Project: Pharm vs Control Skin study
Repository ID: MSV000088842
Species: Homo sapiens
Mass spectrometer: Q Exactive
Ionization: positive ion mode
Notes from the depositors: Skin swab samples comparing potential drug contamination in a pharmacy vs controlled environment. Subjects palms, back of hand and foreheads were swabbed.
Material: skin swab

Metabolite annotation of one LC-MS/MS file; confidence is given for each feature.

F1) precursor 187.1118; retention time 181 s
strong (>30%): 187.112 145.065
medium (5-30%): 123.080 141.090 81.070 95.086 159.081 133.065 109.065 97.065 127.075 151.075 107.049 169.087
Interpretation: Ion formula C13H15O+; adduct and structure open.
Peak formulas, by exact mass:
- 81.070 C6H9+ (loss of C7H6O)
- 95.086 C7H11+ (loss of C6H4O)
- 97.065 C6H9O+ (loss of C7H6)
- 107.049 C7H7O+ (loss of C6H8)
- 109.065 C7H9O+ (loss of C6H6)
- 123.080 C8H11O+ (loss of C5H4)
- 133.065 C9H9O+ (loss of C4H6)
- 145.065 C10H9O+ (loss of C3H6)
- 159.081 C11H11O+ (loss of C2H4)
- 187.112 C13H15O+ precursor

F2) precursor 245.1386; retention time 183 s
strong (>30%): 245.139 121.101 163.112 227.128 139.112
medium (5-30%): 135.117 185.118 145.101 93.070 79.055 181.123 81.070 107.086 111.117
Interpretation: Ion C12H21O5+, likely [M+H]+ of C12H20O5; structure open.
Structure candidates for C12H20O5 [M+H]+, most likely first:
- Pandangolide 1a, CC1CCCCCC(O)C(=O)C(O)CC(=O)O1 0.09
- 6-[5-(carboxymethyl)oxolan-2-yl]hexanoic acid, O=C(O)CCCCCC1CCC(CC(=O)O)O1 0.05
- O=C(O)CCCCCCCC1OC(=O)CC1O 0.03
- other 0.83
Peak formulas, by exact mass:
- 79.055 C6H7+ (loss of C6H14O5)
- 81.070 C6H9+ (loss of C6H12O5)
- 93.070 C7H9+ (loss of C5H12O5)
- 107.086 C8H11+ (loss of C4H10O5)
- 111.117 C8H15+ (loss of C4H6O5)
- 121.101 C9H13+ (loss of C3H8O5)
- 135.117 C10H15+ (loss of C2H6O5)
- 139.112 C9H15O+ (loss of C3H6O4)
- 145.101 C11H13+ (loss of CH8O5)
- 163.112 C11H15O+ (loss of CH6O4)
- 181.123 C11H17O2+ (loss of CH2O2 + H2O)
- 185.118 C10H17O3+ (loss of C2H4O2)
- 227.128 C12H19O4+ (loss of H2O)
- 245.139 C12H21O5+ precursor

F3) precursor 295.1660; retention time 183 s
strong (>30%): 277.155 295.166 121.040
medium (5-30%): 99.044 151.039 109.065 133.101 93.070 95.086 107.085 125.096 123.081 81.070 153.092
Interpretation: Ion formula probably C15H23N2O4+.
Peak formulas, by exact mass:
- 81.070 C6H9+
- 93.070 C7H9+
- 95.086 C7H11+
- 99.044 C5H7O2+ (loss of C10H16N2O2)
- 107.085 C8H11+ (loss of C7H12N2O4)
- 109.065 C7H9O+ (loss of C8H14N2O3)
- 121.040 C6H5N2O+ (loss of C9H18O3)
- 123.081 C8H11O+ (loss of C7H12N2O3)
- 125.096 C8H13O+ (loss of C7H10N2O3)
- 133.101 C10H13+ (loss of C5H10N2O4)
- 151.039 C8H7O3+ (loss of C7H16N2O)
- 153.092 C9H13O2+ (loss of C6H10N2O2)
- 277.155 C15H21N2O3+ (loss of H2O)
- 295.166 C15H23N2O4+ precursor

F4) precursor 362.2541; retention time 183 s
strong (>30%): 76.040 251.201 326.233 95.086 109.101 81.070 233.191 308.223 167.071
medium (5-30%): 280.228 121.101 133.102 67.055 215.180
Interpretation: Ion C18H36NO6+, likely [M+H]+ of C18H35NO6; structure open.
Structure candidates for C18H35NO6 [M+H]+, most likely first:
- O=C(O)CNC(=O)CCCCCCCC(O)C(O)CCCCCCO (in silico) 0.16
- other 0.84
Peak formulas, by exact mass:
- 67.055 C5H7+
- 76.040 C2H6NO2+
- 81.070 C6H9+
- 95.086 C7H11+
- 109.101 C8H13+
- 121.101 C9H13+
- 133.102 C10H13+
- 167.071 C9H11O3+ (loss of C9H25NO3)
- 215.180 C16H23+ (loss of C2H13NO6)
- 233.191 C16H25O+ (loss of C2H11NO5)
- 251.201 C16H27O2+ (loss of C2H9NO4)
- 280.228 C17H30NO2+ (loss of CH6O4)
- 308.223 C18H30NO3+ (loss of 3 H2O)
- 326.233 C18H32NO4+ (loss of 2 H2O)

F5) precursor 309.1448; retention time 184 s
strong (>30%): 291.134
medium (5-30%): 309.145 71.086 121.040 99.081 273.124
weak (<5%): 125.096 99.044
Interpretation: Ion C15H21N2O5+, likely [M+H]+ of C15H20N2O5; structure open.
Peak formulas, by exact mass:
- 71.086 C5H11+
- 99.081 C6H11O+
- 121.040 C6H5N2O+ (loss of C9H16O4)
- 273.124 C15H17N2O3+ (loss of 2 H2O)
- 291.134 C15H19N2O4+ (loss of H2O)
- 309.145 C15H21N2O5+ precursor

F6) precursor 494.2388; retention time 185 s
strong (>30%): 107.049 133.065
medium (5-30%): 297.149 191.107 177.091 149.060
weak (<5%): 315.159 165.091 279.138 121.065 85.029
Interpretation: Level 2: 1,7-bis(4-hydroxyphenyl)-5-[(2R,3R,4S,5S,6R)-3,4,5-trihydroxy-6-(hydroxymethyl)oxan-2-yl]oxyheptan-3-one | C25H32O9 | [M+NH4]+ | O=C(CCc1ccc(O)cc1)CC(CCc1ccc(O)cc1)OC1OC(CO)C(O)C(O)C1O Regioisomers cannot be ruled out by MS2.
Peak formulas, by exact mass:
- 85.029 C4H5O2+
- 107.049 C7H7O+
- 121.065 C8H9O+
- 133.065 C9H9O+
- 149.060 C9H9O2+
- 165.091 C10H13O2+
- 177.091 C11H13O2+
- 191.107 C12H15O2+
- 297.149 C19H21O3+ (loss of C6H15NO6)
- 315.159 C19H23O4+ (loss of C6H13NO5)

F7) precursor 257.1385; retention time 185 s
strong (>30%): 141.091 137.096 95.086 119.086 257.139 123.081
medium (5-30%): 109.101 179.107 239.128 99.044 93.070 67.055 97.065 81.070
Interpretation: Ion C13H21O5+, likely [M+H]+ of C13H20O5; structure open.
Structure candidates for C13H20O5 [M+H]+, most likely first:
- CC1CC(C)(C2OC(=O)C(C)C(O)C2C)OC1=O 0.11
- other 0.89
Peak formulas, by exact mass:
- 67.055 C5H7+ (loss of C8H14O5)
- 81.070 C6H9+ (loss of C7H12O5)
- 93.070 C7H9+ (loss of C6H12O5)
- 95.086 C7H11+ (loss of C6H10O5)
- 97.065 C6H9O+ (loss of C7H12O4)
- 99.044 C5H7O2+ (loss of C8H14O3)
- 109.101 C8H13+ (loss of C5H8O5)
- 119.086 C9H11+ (loss of C4H10O5)
- 123.081 C8H11O+ (loss of C5H10O4)
- 137.096 C9H13O+ (loss of C4H8O4)
- 141.091 C8H13O2+ (loss of C5H8O3)
- 179.107 C11H15O2+ (loss of C2H6O3)
- 239.128 C13H19O4+ (loss of H2O)
- 257.139 C13H21O5+ precursor

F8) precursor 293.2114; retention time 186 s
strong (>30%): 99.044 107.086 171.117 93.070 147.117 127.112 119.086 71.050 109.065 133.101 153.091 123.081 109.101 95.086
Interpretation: Ion formula C18H29O3+; adduct and structure open.
Peak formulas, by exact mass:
- 71.050 C4H7O+
- 93.070 C7H9+
- 95.086 C7H11+ (loss of C11H18O3)
- 99.044 C5H7O2+ (loss of C13H22O)
- 107.086 C8H11+ (loss of C10H18O3)
- 109.065 C7H9O+ (loss of C11H20O2)
- 109.101 C8H13+ (loss of C10H16O3)
- 119.086 C9H11+ (loss of C9H18O3)
- 123.081 C8H11O+ (loss of C10H18O2)
- 127.112 C8H15O+ (loss of C10H14O2)
- 133.101 C10H13+ (loss of C8H16O3)
- 147.117 C11H15+ (loss of C7H14O3)
- 153.091 C9H13O2+ (loss of C9H16O)

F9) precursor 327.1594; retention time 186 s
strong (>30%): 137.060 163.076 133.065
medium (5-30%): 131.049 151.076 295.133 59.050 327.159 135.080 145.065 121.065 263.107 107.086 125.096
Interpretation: Ion formula C20H23O4+; adduct and structure open.
Structure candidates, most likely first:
- Secoisolariciresinol, COc1cc(CC(CO)C(CO)Cc2ccc(O)c(OC)c2)ccc1O as [M+H-2H2O]+ 0.30
- COc1ccc2c(c1)CC(C1COc3ccc(OC)cc3C1)CO2 as [M+H]+ 0.03
- other 0.67
Peak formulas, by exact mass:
- 59.050 C3H7O+
- 107.086 C8H11+
- 121.065 C8H9O+
- 125.096 C8H13O+
- 131.049 C9H7O+ (loss of C11H16O3)
- 133.065 C9H9O+ (loss of C11H14O3)
- 135.080 C9H11O+ (loss of C11H12O3)
- 137.060 C8H9O2+ (loss of C12H14O2)
- 145.065 C10H9O+ (loss of C10H14O3)
- 151.076 C9H11O2+ (loss of C11H12O2)
- 163.076 C10H11O2+ (loss of C10H12O2)
- 263.107 C18H15O2+ (loss of C2H8O2)
- 295.133 C19H19O3+ (loss of CH4O)
- 327.159 C20H23O4+ precursor

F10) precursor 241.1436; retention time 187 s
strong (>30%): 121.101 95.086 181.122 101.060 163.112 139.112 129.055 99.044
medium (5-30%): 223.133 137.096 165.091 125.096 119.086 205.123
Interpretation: Ion formula C13H21O4+; adduct and structure open.
Peak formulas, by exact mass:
- 95.086 C7H11+ (loss of C6H10O4)
- 99.044 C5H7O2+ (loss of C8H14O2)
- 101.060 C5H9O2+ (loss of C8H12O2)
- 119.086 C9H11+ (loss of C4H10O4)
- 121.101 C9H13+ (loss of C4H8O4)
- 125.096 C8H13O+ (loss of C5H8O3)
- 129.055 C6H9O3+ (loss of C7H12O)
- 137.096 C9H13O+ (loss of C4H8O3)
- 139.112 C9H15O+ (loss of C4H6O3)
- 163.112 C11H15O+ (loss of C2H6O3)
- 165.091 C10H13O2+ (loss of C3H8O2)
- 181.122 C11H17O2+ (loss of C2H4O2)
- 205.123 C13H17O2+ (loss of 2 H2O)
- 223.133 C13H19O3+ (loss of H2O)

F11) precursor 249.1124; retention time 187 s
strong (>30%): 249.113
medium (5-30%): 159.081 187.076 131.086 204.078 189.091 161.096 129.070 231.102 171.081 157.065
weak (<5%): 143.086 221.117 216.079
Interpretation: Ion formula C14H17O4+; adduct and structure open.
Peak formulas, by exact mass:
- 129.070 C10H9+ (loss of C4H8O4)
- 131.086 C10H11+ (loss of C4H6O4)
- 143.086 C11H11+ (loss of C3H6O4)
- 157.065 C11H9O+ (loss of C3H8O3)
- 159.081 C11H11O+ (loss of C3H6O3)
- 161.096 C11H13O+ (loss of C3H4O3)
- 171.081 C12H11O+ (loss of C2H6O3)
- 187.076 C12H11O2+ (loss of C2H6O2)
- 189.091 C12H13O2+ (loss of C2H4O2)
- 204.078 C12H12O3+•
- 216.079 C13H12O3+•
- 221.117 C13H17O3+ (loss of CO)
- 231.102 C14H15O3+ (loss of H2O)
- 249.113 C14H17O4+ precursor

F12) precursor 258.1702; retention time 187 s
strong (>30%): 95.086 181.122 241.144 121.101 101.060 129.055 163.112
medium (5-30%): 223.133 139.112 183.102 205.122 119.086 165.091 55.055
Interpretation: Ion formula C13H24NO4+; adduct and structure open.
Peak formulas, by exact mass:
- 55.055 C4H7+
- 95.086 C7H11+ (loss of C6H13NO4)
- 101.060 C5H9O2+ (loss of C8H15NO2)
- 119.086 C9H11+ (loss of C4H13NO4)
- 121.101 C9H13+ (loss of C4H11NO4)
- 129.055 C6H9O3+ (loss of C7H15NO)
- 139.112 C9H15O+ (loss of C4H9NO3)
- 163.112 C11H15O+ (loss of C2H9NO3)
- 165.091 C10H13O2+ (loss of C3H11NO2)
- 181.122 C11H17O2+ (loss of C2H7NO2)
- 183.102 C10H15O3+ (loss of C3H9NO)
- 205.122 C13H17O2+ (loss of 2 H2O + NH3)
- 223.133 C13H19O3+ (loss of H2O + NH3)
- 241.144 C13H21O4+ (loss of NH3)

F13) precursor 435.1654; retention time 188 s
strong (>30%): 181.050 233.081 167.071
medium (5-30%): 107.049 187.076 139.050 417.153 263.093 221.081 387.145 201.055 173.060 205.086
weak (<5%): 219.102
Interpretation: Ion C22H27O9+, likely [M+H]+ of C22H26O9; structure open.
Structure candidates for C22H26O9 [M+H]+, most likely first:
- Ciwujiatone, COc1cc(C(=O)C2COC(c3cc(OC)c(O)c(OC)c3)C2CO)cc(OC)c1O 0.49
- other 0.51
Peak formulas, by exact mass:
- 107.049 C7H7O+
- 167.071 C9H11O3+
- 173.060 C11H9O2+
- 181.050 C9H9O4+
- 187.076 C12H11O2+
- 201.055 C12H9O3+
- 205.086 C12H13O3+
- 219.102 C13H15O3+
- 221.081 C12H13O4+
- 233.081 C13H13O4+
- 387.145 C21H23O7+ (loss of CH4O2)

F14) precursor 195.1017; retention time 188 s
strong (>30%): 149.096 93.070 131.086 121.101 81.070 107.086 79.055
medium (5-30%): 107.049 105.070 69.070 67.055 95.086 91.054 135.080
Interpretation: Ion formula C11H15O3+; adduct and structure open.
Peak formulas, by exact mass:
- 67.055 C5H7+ (loss of C6H8O3)
- 69.070 C5H9+ (loss of C6H6O3)
- 79.055 C6H7+ (loss of C5H8O3)
- 81.070 C6H9+ (loss of C5H6O3)
- 91.054 C7H7+ (loss of C4H8O3)
- 93.070 C7H9+ (loss of C4H6O3)
- 95.086 C7H11+ (loss of C4H4O3)
- 105.070 C8H9+ (loss of C3H6O3)
- 107.049 C7H7O+ (loss of C4H8O2)
- 107.086 C8H11+ (loss of C3H4O3)
- 121.101 C9H13+ (loss of C2H2O3)
- 131.086 C10H11+ (loss of CH2O2 + H2O)
- 135.080 C9H11O+ (loss of C2H4O2)
- 149.096 C10H13O+ (loss of CH2O2)

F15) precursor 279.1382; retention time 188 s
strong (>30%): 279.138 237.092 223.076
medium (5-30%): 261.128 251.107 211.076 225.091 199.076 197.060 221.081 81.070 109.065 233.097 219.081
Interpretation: Ion formula C19H19O2+; adduct and structure open.
Peak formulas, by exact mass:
- 81.070 C6H9+ (loss of C13H10O2)
- 109.065 C7H9O+ (loss of C12H10O)
- 197.060 C13H9O2+ (loss of C6H10)
- 199.076 C13H11O2+ (loss of C6H8)
- 211.076 C14H11O2+ (loss of C5H8)
- 219.081 C16H11O+ (loss of C3H8O)
- 223.076 C15H11O2+ (loss of C4H8)
- 225.091 C15H13O2+ (loss of C4H6)
- 233.097 C17H13O+ (loss of C2H6O)
- 237.092 C16H13O2+ (loss of C3H6)
- 251.107 C17H15O2+ (loss of C2H4)
- 261.128 C19H17O+ (loss of H2O)
- 279.138 C19H19O2+ precursor

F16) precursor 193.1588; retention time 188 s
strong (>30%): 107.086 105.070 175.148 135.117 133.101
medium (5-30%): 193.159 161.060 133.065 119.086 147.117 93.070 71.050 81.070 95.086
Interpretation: Ion formula C13H21O+; adduct and structure open.
Peak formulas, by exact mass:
- 71.050 C4H7O+ (loss of C9H14)
- 81.070 C6H9+ (loss of C7H12O)
- 93.070 C7H9+ (loss of C6H12O)
- 95.086 C7H11+ (loss of C6H10O)
- 105.070 C8H9+ (loss of C5H12O)
- 107.086 C8H11+ (loss of C5H10O)
- 119.086 C9H11+ (loss of C4H10O)
- 133.101 C10H13+ (loss of C3H8O)
- 135.117 C10H15+ (loss of C3H6O)
- 147.117 C11H15+ (loss of C2H6O)
- 175.148 C13H19+ (loss of H2O)
- 193.159 C13H21O+ precursor

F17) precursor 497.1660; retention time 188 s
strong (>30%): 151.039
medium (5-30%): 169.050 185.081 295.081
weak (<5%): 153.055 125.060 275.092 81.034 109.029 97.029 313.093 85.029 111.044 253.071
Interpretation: Ion formula C23H29O12+; adduct and structure open.
Peak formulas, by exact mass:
- 125.060 C7H9O2+
- 151.039 C8H7O3+
- 153.055 C8H9O3+
- 169.050 C8H9O4+
- 185.081 C9H13O4+
- 295.081 C14H15O7+

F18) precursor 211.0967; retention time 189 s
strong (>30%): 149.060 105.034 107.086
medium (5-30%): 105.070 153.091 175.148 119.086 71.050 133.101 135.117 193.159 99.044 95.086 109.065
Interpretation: Ion C11H15O4+, likely [M+H]+ of C11H14O4; structure open.
Structure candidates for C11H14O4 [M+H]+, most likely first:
- 2-(2-Hydroxyethoxy)ethyl benzoate, O=C(OCCOCCO)c1ccccc1 0.37
- other 0.63
Peak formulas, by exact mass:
- 71.050 C4H7O+ (loss of C7H8O3)
- 95.086 C7H11+ (loss of C4H4O4)
- 99.044 C5H7O2+ (loss of C6H8O2)
- 105.034 C7H5O+ (loss of C4H10O3)
- 105.070 C8H9+ (loss of C3H6O4)
- 107.086 C8H11+ (loss of C3H4O4)
- 109.065 C7H9O+ (loss of C4H6O3)
- 119.086 C9H11+ (loss of C2H4O4)
- 133.101 C10H13+ (loss of CH2O4)
- 149.060 C9H9O2+ (loss of C2H6O2)
- 153.091 C9H13O2+ (loss of C2H2O2)

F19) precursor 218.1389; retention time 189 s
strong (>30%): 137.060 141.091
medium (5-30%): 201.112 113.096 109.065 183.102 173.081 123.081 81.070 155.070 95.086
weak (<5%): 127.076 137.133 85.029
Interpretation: Ion formula C10H20NO4+; adduct and structure open.
Peak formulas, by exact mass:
- 81.070 C6H9+ (loss of C4H11NO4)
- 95.086 C7H11+ (loss of C3H9NO4)
- 109.065 C7H9O+ (loss of C3H11NO3)
- 113.096 C7H13O+ (loss of C3H7NO3)
- 123.081 C8H11O+ (loss of C2H9NO3)
- 137.060 C8H9O2+ (loss of C2H11NO2)
- 141.091 C8H13O2+ (loss of C2H7NO2)
- 155.070 C8H11O3+ (loss of C2H9NO)
- 173.081 C8H13O4+ (loss of C2H7N)
- 183.102 C10H15O3+ (loss of H2O + NH3)
- 201.112 C10H17O4+ (loss of NH3)

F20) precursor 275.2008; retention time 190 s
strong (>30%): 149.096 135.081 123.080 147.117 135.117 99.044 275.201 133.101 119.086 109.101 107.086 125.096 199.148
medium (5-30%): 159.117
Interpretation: Ion formula C18H27O2+; adduct and structure open.
Peak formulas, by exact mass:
- 99.044 C5H7O2+ (loss of C13H20)
- 107.086 C8H11+ (loss of C10H16O2)
- 109.101 C8H13+ (loss of C10H14O2)
- 119.086 C9H11+ (loss of C9H16O2)
- 123.080 C8H11O+ (loss of C10H16O)
- 125.096 C8H13O+ (loss of C10H14O)
- 133.101 C10H13+ (loss of C8H14O2)
- 135.081 C9H11O+ (loss of C9H16O)
- 135.117 C10H15+ (loss of C8H12O2)
- 147.117 C11H15+ (loss of C7H12O2)
- 149.096 C10H13O+ (loss of C8H14O)
- 159.117 C12H15+ (loss of C6H12O2)
- 199.148 C15H19+ (loss of C3H8O2)
- 275.201 C18H27O2+ precursor

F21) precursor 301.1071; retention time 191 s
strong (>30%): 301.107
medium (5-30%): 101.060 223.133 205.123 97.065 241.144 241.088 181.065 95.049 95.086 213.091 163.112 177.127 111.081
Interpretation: Ion formula C17H17O5+; adduct and structure open.
Peak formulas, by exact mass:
- 95.049 C6H7O+
- 95.086 C7H11+
- 97.065 C6H9O+
- 101.060 C5H9O2+
- 111.081 C7H11O+ (loss of C10H6O4)
- 181.065 C13H9O+ (loss of C4H8O4)
- 213.091 C14H13O2+ (loss of C3H4O3)
- 301.107 C17H17O5+ precursor

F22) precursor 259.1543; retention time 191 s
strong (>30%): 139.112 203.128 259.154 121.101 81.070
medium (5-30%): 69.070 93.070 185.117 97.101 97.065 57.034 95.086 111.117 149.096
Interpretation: Ion formula probably C13H23O5+.
Structure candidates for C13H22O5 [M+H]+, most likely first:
- 10-(oxiran-2-ylmethoxy)-10-oxodecanoic acid, O=C(O)CCCCCCCCC(=O)OCC1CO1 0.25
- other 0.75
Peak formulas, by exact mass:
- 57.034 C3H5O+
- 69.070 C5H9+ (loss of C8H14O5)
- 81.070 C6H9+ (loss of C7H14O5)
- 93.070 C7H9+ (loss of C6H14O5)
- 95.086 C7H11+ (loss of C6H12O5)
- 97.065 C6H9O+ (loss of C7H14O4)
- 97.101 C7H13+ (loss of C6H10O5)
- 111.117 C8H15+ (loss of C5H8O5)
- 121.101 C9H13+ (loss of C4H10O5)
- 139.112 C9H15O+ (loss of C4H8O4)
- 149.096 C10H13O+ (loss of C3H10O4)
- 185.117 C10H17O3+ (loss of C3H6O2)
- 203.128 C10H19O4+ (loss of C3H4O)
- 259.154 C13H23O5+ precursor

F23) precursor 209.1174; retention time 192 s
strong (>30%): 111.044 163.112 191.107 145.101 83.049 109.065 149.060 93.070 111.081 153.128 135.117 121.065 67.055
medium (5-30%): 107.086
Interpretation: Ion formula C12H17O3+; adduct and structure open. May be an in-source fragment.
Peak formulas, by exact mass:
- 67.055 C5H7+ (loss of C7H10O3)
- 83.049 C5H7O+ (loss of C7H10O2)
- 93.070 C7H9+ (loss of C5H8O3)
- 107.086 C8H11+ (loss of C4H6O3)
- 109.065 C7H9O+ (loss of C5H8O2)
- 111.044 C6H7O2+ (loss of C6H10O)
- 111.081 C7H11O+ (loss of C5H6O2)
- 121.065 C8H9O+ (loss of C4H8O2)
- 135.117 C10H15+ (loss of C2H2O3)
- 145.101 C11H13+ (loss of CH2O2 + H2O)
- 149.060 C9H9O2+ (loss of C3H8O)
- 153.128 C10H17O+ (loss of C2O2)
- 163.112 C11H15O+ (loss of CH2O2)
- 191.107 C12H15O2+ (loss of H2O)

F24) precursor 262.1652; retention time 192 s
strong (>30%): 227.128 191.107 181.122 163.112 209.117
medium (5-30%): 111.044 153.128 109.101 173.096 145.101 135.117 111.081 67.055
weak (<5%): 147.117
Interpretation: Ion C12H24NO5+, likely [M+NH4]+ of C12H20O5; structure open.
Structure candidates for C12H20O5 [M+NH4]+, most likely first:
- 4-Oxododecanedioic acid, O=C(O)CCCCCCCC(=O)CCC(=O)O 0.30
- 6-Oxododecanedioic acid, O=C(O)CCCCCC(=O)CCCCC(=O)O 0.04
- other 0.66
Peak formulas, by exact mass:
- 67.055 C5H7+ (loss of C7H17NO5)
- 109.101 C8H13+ (loss of C4H11NO5)
- 111.044 C6H7O2+ (loss of C6H17NO3)
- 111.081 C7H11O+ (loss of C5H13NO4)
- 135.117 C10H15+ (loss of C2H9NO5)
- 145.101 C11H13+ (loss of CH11NO5)
- 147.117 C11H15+ (loss of CH9NO5)
- 153.128 C10H17O+ (loss of C2H7NO4)
- 163.112 C11H15O+ (loss of CH9NO4)
- 173.096 C12H13O+ (loss of H11NO4)
- 181.122 C11H17O2+ (loss of CH7NO3)
- 191.107 C12H15O2+ (loss of H9NO3)
- 209.117 C12H17O3+ (loss of 2 H2O + NH3)
- 227.128 C12H19O4+ (loss of H2O + NH3)

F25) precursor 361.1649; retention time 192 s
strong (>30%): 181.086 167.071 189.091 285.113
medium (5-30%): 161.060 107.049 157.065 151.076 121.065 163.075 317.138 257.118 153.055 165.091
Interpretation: Ion formula C20H25O6+; adduct and structure open.
Peak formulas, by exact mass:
- 107.049 C7H7O+
- 121.065 C8H9O+
- 151.076 C9H11O2+
- 153.055 C8H9O3+
- 157.065 C11H9O+
- 161.060 C10H9O2+
- 163.075 C10H11O2+ (loss of C10H14O4)
- 165.091 C10H13O2+ (loss of C10H12O4)
- 167.071 C9H11O3+ (loss of C11H14O3)
- 181.086 C10H13O3+ (loss of C10H12O3)
- 189.091 C12H13O2+ (loss of C8H12O4)
- 257.118 C16H17O3+ (loss of C4H8O3)
- 285.113 C17H17O4+ (loss of C3H8O2)
- 317.138 C18H21O5+ (loss of C2H4O)

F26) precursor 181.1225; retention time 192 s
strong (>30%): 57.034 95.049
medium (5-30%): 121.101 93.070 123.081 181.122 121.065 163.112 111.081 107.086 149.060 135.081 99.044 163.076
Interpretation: Ion formula C11H17O2+; adduct and structure open. May be an in-source fragment.
Peak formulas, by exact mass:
- 57.034 C3H5O+ (loss of C8H12O)
- 93.070 C7H9+ (loss of C4H8O2)
- 95.049 C6H7O+ (loss of C5H10O)
- 99.044 C5H7O2+ (loss of C6H10)
- 107.086 C8H11+ (loss of C3H6O2)
- 111.081 C7H11O+ (loss of C4H6O)
- 121.065 C8H9O+ (loss of C3H8O)
- 121.101 C9H13+ (loss of C2H4O2)
- 123.081 C8H11O+ (loss of C3H6O)
- 135.081 C9H11O+ (loss of C2H6O)
- 163.112 C11H15O+ (loss of H2O)
- 181.122 C11H17O2+ precursor

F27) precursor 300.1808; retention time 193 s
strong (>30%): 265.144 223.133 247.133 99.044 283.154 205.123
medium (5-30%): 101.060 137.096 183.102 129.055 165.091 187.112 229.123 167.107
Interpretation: Ion C15H26NO5+, likely [M+NH4]+ of C15H22O5; structure open.
Structure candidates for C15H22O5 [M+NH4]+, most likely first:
- 2,5,8,11,14-Pentadecanepentone, CC(=O)CCC(=O)CCC(=O)CCC(=O)CCC(C)=O 0.13
- other 0.87
Peak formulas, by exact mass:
- 99.044 C5H7O2+
- 101.060 C5H9O2+ (loss of C10H17NO3)
- 129.055 C6H9O3+ (loss of C9H17NO2)
- 137.096 C9H13O+ (loss of C6H13NO4)
- 165.091 C10H13O2+ (loss of C5H13NO3)
- 167.107 C10H15O2+ (loss of C5H11NO3)
- 183.102 C10H15O3+ (loss of C5H11NO2)
- 187.112 C13H15O+ (loss of C2H11NO4)
- 205.123 C13H17O2+ (loss of C2H9NO3)
- 223.133 C13H19O3+ (loss of C2H7NO2)
- 229.123 C15H17O2+ (loss of H9NO3)
- 247.133 C15H19O3+ (loss of 2 H2O + NH3)
- 265.144 C15H21O4+ (loss of H2O + NH3)
- 283.154 C15H23O5+ (loss of NH3)

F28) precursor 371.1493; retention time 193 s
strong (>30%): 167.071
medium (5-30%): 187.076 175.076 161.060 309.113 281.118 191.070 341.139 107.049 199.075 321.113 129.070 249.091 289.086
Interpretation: Ion formula probably C21H23O6+.
Peak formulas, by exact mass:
- 107.049 C7H7O+
- 129.070 C10H9+
- 161.060 C10H9O2+
- 167.071 C9H11O3+
- 175.076 C11H11O2+ (loss of C10H12O4)
- 187.076 C12H11O2+ (loss of C9H12O4)
- 191.070 C11H11O3+ (loss of C10H12O3)
- 199.075 C13H11O2+ (loss of C8H12O4)
- 249.091 C17H13O2+ (loss of C4H10O4)
- 281.118 C18H17O3+ (loss of C3H6O3)
- 289.086 C19H13O3+ (loss of C2H10O3)
- 309.113 C19H17O4+ (loss of C2H6O2)
- 321.113 C20H17O4+ (loss of CH6O2)
- 341.139 C20H21O5+ (loss of CH2O)

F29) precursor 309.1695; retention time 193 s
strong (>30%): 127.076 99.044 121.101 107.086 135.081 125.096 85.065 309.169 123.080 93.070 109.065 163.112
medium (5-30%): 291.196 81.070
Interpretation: Ion formula probably C17H25O5+. May be an in-source fragment.
Peak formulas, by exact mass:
- 81.070 C6H9+
- 85.065 C5H9O+
- 93.070 C7H9+
- 99.044 C5H7O2+
- 107.086 C8H11+
- 109.065 C7H9O+
- 121.101 C9H13+ (loss of C8H12O5)
- 123.080 C8H11O+ (loss of C9H14O4)
- 125.096 C8H13O+ (loss of C9H12O4)
- 127.076 C7H11O2+ (loss of C10H14O3)
- 135.081 C9H11O+ (loss of C8H14O4)
- 163.112 C11H15O+ (loss of C6H10O4)
- 309.169 C17H25O5+ precursor

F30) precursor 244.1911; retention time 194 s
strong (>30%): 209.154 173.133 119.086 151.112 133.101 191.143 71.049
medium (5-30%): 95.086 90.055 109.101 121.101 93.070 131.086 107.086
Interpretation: Ion C13H26NO3+, likely [M+NH4]+ of C13H22O3; structure open.
Peak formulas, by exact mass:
- 71.049 C4H7O+ (loss of C9H19NO2)
- 93.070 C7H9+ (loss of C6H17NO3)
- 95.086 C7H11+ (loss of C6H15NO3)
- 107.086 C8H11+ (loss of C5H15NO3)
- 109.101 C8H13+ (loss of C5H13NO3)
- 119.086 C9H11+ (loss of C4H15NO3)
- 121.101 C9H13+ (loss of C4H13NO3)
- 131.086 C10H11+ (loss of C3H15NO3)
- 133.101 C10H13+ (loss of C3H13NO3)
- 151.112 C10H15O+ (loss of C3H11NO2)
- 173.133 C13H17+ (loss of H9NO3)
- 191.143 C13H19O+ (loss of 2 H2O + NH3)
- 209.154 C13H21O2+ (loss of H2O + NH3)

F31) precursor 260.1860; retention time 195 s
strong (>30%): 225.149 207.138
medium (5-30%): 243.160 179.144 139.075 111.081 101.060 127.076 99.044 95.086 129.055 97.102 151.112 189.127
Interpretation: Ion formula C13H26NO4+; adduct and structure open.
Peak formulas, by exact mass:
- 95.086 C7H11+ (loss of C6H15NO4)
- 97.102 C7H13+ (loss of C6H13NO4)
- 99.044 C5H7O2+ (loss of C8H19NO2)
- 101.060 C5H9O2+ (loss of C8H17NO2)
- 111.081 C7H11O+ (loss of C6H15NO3)
- 127.076 C7H11O2+ (loss of C6H15NO2)
- 129.055 C6H9O3+ (loss of C7H17NO)
- 139.075 C8H11O2+ (loss of C5H15NO2)
- 151.112 C10H15O+ (loss of C3H11NO3)
- 179.144 C12H19O+ (loss of CH7NO3)
- 189.127 C13H17O+ (loss of H9NO3)
- 207.138 C13H19O2+ (loss of 2 H2O + NH3)
- 225.149 C13H21O3+ (loss of H2O + NH3)
- 243.160 C13H23O4+ (loss of NH3)

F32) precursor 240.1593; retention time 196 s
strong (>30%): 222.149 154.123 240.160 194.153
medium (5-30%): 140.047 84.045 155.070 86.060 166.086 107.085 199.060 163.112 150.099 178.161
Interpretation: Ion formula C13H22NO3+; adduct and structure open.
Peak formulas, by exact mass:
- 84.045 C4H6NO+ (loss of C9H16O2)
- 86.060 C4H8NO+ (loss of C9H14O2)
- 107.085 C8H11+ (loss of C5H11NO3)
- 140.047 C7H8O3+•
- 154.123 C9H16NO+ (loss of C4H6O2)
- 155.070 C8H11O3+ (loss of C5H11N)
- 163.112 C11H15O+ (loss of C2H7NO2)
- 166.086 C9H12NO2+ (loss of C4H10O)
- 222.149 C13H20NO2+ (loss of H2O)
- 240.160 C13H22NO3+ precursor

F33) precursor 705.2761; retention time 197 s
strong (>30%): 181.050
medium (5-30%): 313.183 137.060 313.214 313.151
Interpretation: Unknown.
